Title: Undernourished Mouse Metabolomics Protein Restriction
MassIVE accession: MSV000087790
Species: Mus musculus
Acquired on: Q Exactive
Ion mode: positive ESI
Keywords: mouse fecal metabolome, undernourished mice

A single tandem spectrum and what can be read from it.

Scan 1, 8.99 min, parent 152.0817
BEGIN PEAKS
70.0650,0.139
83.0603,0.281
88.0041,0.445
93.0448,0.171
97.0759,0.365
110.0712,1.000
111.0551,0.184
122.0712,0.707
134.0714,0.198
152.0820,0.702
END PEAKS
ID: Composition C7H10N3O+; not identified further. Confidence 1.00.
Fragment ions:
- m/z 70.0650 C4H8N+ (loss of C3H2N2O)
- m/z 83.0603 C4H7N2+ (loss of C3H3NO)
- m/z 93.0448 C5H5N2+ (loss of C2H5NO)
- m/z 97.0759 C5H9N2+ (loss of C2HNO)
- m/z 110.0712 C5H8N3+ (loss of C2H2O)
- m/z 111.0551 C5H7N2O+ (loss of C2H3N)
- m/z 122.0712 C6H8N3+ (loss of CH2O)
- m/z 134.0714 C7H8N3+ (loss of H2O)
- m/z 152.0820 C7H10N3O+ precursor
